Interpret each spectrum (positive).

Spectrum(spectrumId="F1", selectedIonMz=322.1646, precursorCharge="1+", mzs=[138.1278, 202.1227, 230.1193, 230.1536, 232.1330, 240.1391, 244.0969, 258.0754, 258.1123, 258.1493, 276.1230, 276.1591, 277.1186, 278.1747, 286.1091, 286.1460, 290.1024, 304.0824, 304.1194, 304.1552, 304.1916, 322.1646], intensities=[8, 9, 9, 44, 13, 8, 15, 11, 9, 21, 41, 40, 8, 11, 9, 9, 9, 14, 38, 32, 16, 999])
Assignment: Likely formula C17H23NO5 ([M+H]+, ion C17H24NO5+). (p = 0.90). Retention time: 3.3 min.
Peaks:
  138.1278 = C9H16N+
  202.1227 = C13H16NO+
  230.1536 = C15H20NO+ (C2H4O4 lost)
  232.1330 = C14H18NO2+ (C3H6O3 lost)
  240.1391 = C16H18NO+ (CH6O4 lost)
  244.0969 = C14H14NO3+ (C3H10O2 lost)
  258.1123 = C15H16NO3+ (C2H8O2 lost)
  258.1493 = C16H20NO2+ (CH2O2 + H2O lost)
  276.1230 = C15H18NO4+ (C2H6O lost)
  276.1591 = C16H22NO3+ (CH2O2 lost)
  278.1747 = C16H24NO3+ (CO2 lost)
  304.1552 = C17H22NO4+ (H2O lost)
  322.1646 = C17H24NO5+ (precursor)

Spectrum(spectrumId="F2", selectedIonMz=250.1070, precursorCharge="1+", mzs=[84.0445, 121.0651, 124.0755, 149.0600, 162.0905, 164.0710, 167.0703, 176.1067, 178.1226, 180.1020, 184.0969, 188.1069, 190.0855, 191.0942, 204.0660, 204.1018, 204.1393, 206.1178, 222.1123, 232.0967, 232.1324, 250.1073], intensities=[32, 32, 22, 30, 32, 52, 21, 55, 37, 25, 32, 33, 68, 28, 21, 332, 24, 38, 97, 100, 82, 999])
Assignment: The ion is C13H16NO4+. (p = 0.99). Retention time: 3.8 min.
Peaks:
  84.0445 = C4H6NO+
  121.0651 = C8H9O+
  124.0755 = C7H10NO+
  149.0600 = C9H9O2+
  162.0905 = C10H12NO+ (C3H4O3 lost)
  164.0710 = C9H10NO2+ (C4H6O2 lost)
  167.0703 = C9H11O3+ (C4H5NO lost)
  176.1067 = C11H14NO+ (C2H2O3 lost)
  178.1226 = C11H16NO+ (C2O3 lost)
  180.1020 = C10H14NO2+ (C3H2O2 lost)
  184.0969 = C9H14NO3+ (C4H2O lost)
  188.1069 = C12H14NO+ (CH2O3 lost)
  190.0855 = C11H12NO2+ (C2H4O2 lost)
  204.0660 = C11H10NO3+ (C2H6O lost)
  204.1018 = C12H14NO2+ (CH2O2 lost)
  206.1178 = C12H16NO2+ (CO2 lost)
  222.1123 = C12H16NO3+ (CO lost)
  232.0967 = C13H14NO3+ (H2O lost)
  250.1073 = C13H16NO4+ (precursor)

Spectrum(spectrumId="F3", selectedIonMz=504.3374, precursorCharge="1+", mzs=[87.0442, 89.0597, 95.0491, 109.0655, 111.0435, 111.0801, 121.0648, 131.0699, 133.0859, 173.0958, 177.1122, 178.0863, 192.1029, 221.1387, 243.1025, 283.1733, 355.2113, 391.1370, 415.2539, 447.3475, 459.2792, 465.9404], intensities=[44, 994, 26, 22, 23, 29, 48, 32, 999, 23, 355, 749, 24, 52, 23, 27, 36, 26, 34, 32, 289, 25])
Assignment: The ion is C22H50NO11+. Likely class: Organooxygen compounds. (p = 0.97). Retention time: 4.0 min.
Peaks:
  87.0442 = C4H7O2+
  89.0597 = C4H9O2+
  121.0648 = C8H9O+
  133.0859 = C6H13O3+
  177.1122 = C8H17O4+
  178.0863 = C10H12NO2+
  221.1387 = C10H21O5+
  459.2792 = C20H43O11+ (C2H7N lost)

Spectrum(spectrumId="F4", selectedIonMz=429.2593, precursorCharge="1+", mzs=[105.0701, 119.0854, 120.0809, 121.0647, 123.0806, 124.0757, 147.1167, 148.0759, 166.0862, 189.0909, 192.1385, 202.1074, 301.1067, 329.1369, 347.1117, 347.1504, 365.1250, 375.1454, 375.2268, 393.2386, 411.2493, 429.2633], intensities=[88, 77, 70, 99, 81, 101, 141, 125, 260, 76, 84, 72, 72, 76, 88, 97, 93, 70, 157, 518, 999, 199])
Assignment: Likely formula C21H36N2O7 ([M+H]+, ion C21H37N2O7+). (p = 0.81). Retention time: 4.1 min.
Peaks:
  105.0701 = C8H9+
  119.0854 = C9H11+
  120.0809 = C8H10N+
  121.0647 = C8H9O+
  123.0806 = C8H11O+
  124.0757 = C7H10NO+
  147.1167 = C11H15+
  148.0759 = C9H10NO+
  166.0862 = C9H12NO2+
  189.0909 = C12H13O2+
  192.1385 = C12H18NO+
  202.1074 = C9H16NO4+
  375.2268 = C21H31N2O4+ (3 H2O lost)
  393.2386 = C21H33N2O5+ (2 H2O lost)
  411.2493 = C21H35N2O6+ (H2O lost)
  429.2633 = C21H37N2O7+ (precursor)

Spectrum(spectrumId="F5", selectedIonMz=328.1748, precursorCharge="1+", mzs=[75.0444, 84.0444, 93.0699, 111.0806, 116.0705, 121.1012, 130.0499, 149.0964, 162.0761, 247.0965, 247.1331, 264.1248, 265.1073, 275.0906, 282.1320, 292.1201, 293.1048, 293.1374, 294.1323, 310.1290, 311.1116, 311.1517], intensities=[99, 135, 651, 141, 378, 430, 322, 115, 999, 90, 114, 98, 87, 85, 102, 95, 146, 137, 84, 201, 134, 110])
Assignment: The ion is C16H26NO6+. (p = 1.00). Retention time: 4.3 min.
Peaks:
  75.0444 = C3H7O2+
  84.0444 = C4H6NO+
  93.0699 = C7H9+
  111.0806 = C7H11O+
  116.0705 = C5H10NO2+
  121.1012 = C9H13+
  130.0499 = C5H8NO3+
  149.0964 = C10H13O+
  162.0761 = C6H12NO4+
  247.0965 = C14H15O4+ (C2H11NO2 lost)
  247.1331 = C15H19O3+ (CH7NO3 lost)
  265.1073 = C14H17O5+ (C2H9NO lost)
  293.1374 = C16H21O5+ (H2O + NH3 lost)

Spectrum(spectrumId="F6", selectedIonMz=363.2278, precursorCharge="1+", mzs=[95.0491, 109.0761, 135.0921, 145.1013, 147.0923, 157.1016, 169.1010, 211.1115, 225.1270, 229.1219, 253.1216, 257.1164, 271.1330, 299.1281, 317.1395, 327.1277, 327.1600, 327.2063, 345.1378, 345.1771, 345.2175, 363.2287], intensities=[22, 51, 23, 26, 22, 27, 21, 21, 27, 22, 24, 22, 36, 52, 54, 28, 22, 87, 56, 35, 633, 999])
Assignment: Formula only (level 4): C20H30N2O4, [M+H]+. Retention time: 4.4 min.
Peaks:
  109.0761 = C6H9N2+
  145.1013 = C11H13+
  157.1016 = C12H13+
  271.1330 = C17H19O3+ (C3H12N2O lost)
  327.2063 = C20H27N2O2+ (2 H2O lost)
  345.2175 = C20H29N2O3+ (H2O lost)
  363.2287 = C20H31N2O4+ (precursor)

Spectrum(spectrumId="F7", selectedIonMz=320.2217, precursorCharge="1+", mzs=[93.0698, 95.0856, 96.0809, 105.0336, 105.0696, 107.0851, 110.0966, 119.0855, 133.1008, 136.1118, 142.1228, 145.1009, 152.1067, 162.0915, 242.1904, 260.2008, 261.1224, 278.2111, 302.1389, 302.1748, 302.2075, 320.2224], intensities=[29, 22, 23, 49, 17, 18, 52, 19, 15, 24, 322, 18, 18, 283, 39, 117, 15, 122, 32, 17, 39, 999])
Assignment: The ion is C19H30NO3+. (p = 0.99). Retention time: 4.6 min.
Peaks:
  93.0698 = C7H9+
  95.0856 = C7H11+
  96.0809 = C6H10N+
  105.0336 = C7H5O+
  105.0696 = C8H9+
  107.0851 = C8H11+
  110.0966 = C7H12N+
  119.0855 = C9H11+
  133.1008 = C10H13+
  136.1118 = C9H14N+
  142.1228 = C8H16NO+
  145.1009 = C11H13+
  152.1067 = C9H14NO+
  162.0915 = C10H12NO+
  242.1904 = C17H24N+ (C2H6O3 lost)
  260.2008 = C17H26NO+ (C2H4O2 lost)
  278.2111 = C17H28NO2+ (C2H2O lost)
  320.2224 = C19H30NO3+ (precursor)

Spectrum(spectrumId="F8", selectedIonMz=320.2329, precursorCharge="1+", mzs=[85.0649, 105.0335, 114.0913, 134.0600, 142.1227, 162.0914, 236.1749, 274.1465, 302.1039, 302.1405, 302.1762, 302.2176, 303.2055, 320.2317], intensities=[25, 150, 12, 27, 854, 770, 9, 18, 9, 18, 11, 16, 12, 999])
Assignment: Likely formula C18H29N3O2 ([M+H]+, ion C18H30N3O2+). Likely class: Benzene and substituted derivatives. (p = 0.87). Retention time: 4.6 min.
Peaks:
  105.0335 = C7H5O+
  142.1227 = C8H16NO+
  162.0914 = C10H12NO+
  320.2317 = C18H30N3O2+ (precursor)

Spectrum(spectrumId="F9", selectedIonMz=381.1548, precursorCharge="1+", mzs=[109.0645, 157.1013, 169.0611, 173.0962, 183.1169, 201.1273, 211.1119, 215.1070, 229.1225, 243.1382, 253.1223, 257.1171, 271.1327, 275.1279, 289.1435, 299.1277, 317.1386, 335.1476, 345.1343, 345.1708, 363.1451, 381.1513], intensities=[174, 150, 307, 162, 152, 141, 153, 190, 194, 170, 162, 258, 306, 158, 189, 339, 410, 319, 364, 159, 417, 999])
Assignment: No annotation. Retention time: 4.7 min.

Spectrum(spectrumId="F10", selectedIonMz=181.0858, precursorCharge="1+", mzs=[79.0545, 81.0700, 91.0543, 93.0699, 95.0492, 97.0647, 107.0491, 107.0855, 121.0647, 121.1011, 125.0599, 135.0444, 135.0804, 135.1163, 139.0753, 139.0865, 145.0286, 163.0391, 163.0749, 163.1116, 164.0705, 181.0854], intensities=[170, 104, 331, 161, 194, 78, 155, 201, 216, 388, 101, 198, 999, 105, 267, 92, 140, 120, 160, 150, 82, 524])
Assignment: The ion is C10H13O3+. (p = 1.00). Retention time: 4.8 min.
Peaks:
  79.0545 = C6H7+
  81.0700 = C6H9+
  91.0543 = C7H7+ (C3H6O3 lost)
  93.0699 = C7H9+ (C3H4O3 lost)
  95.0492 = C6H7O+ (C4H6O2 lost)
  97.0647 = C6H9O+ (C4H4O2 lost)
  107.0491 = C7H7O+ (C3H6O2 lost)
  107.0855 = C8H11+ (C2H2O3 lost)
  121.0647 = C8H9O+ (C2H4O2 lost)
  125.0599 = C7H9O2+ (C3H4O lost)
  135.0444 = C8H7O2+ (C2H6O lost)
  135.0804 = C9H11O+ (CH2O2 lost)
  139.0753 = C8H11O2+ (C2H2O lost)
  163.0749 = C10H11O2+ (H2O lost)
  181.0854 = C10H13O3+ (precursor)

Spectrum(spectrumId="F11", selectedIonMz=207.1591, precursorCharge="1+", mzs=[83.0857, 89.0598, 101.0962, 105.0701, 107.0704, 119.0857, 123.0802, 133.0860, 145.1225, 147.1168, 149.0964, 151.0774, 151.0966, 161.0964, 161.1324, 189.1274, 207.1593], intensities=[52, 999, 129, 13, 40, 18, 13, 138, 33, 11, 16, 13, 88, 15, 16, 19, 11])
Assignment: The ion is C10H23O4+. Likely class: Organooxygen compounds. (p = 1.00). Retention time: 5.3 min.
Peaks:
  83.0857 = C6H11+
  89.0598 = C4H9O2+
  101.0962 = C6H13O+
  133.0860 = C6H13O3+ (C4H10O lost)
  151.0966 = C6H15O4+ (C4H8 lost)
  207.1593 = C10H23O4+ (precursor)

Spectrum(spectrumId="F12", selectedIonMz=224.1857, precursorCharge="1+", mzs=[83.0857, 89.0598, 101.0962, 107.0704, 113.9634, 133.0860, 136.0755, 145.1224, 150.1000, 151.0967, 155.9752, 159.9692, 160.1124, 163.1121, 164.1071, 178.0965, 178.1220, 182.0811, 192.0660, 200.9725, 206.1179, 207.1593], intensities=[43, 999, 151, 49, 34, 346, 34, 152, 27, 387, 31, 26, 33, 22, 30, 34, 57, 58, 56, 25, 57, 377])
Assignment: C10H22O4, seen as [M+NH4]+; assigned to Triethylene glycol monobutyl ether, CCCCOCCOCCOCCO. Likely class: Organooxygen compounds. (p = 0.94). Retention time: 5.3 min.
Peaks:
  83.0857 = C6H11+
  89.0598 = C4H9O2+ from *CCOCCO
  101.0962 = C6H13O+ from *CCOCCCC
  107.0704 = C4H11O3+ from *OCCOCCO
  145.1224 = C8H17O2+ from *CCOCCOCCCC
  151.0967 = C6H15O4+ from *OCCOCCOCCO
  207.1593 = C10H23O4+ (NH3 lost)
Possible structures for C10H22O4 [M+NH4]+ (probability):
  Triethylene glycol monobutyl ether, CCCCOCCOCCOCCO: 0.94
  other: 0.06

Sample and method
Source given for the study: environmental samples
Acquired on: Q Exactive
Sample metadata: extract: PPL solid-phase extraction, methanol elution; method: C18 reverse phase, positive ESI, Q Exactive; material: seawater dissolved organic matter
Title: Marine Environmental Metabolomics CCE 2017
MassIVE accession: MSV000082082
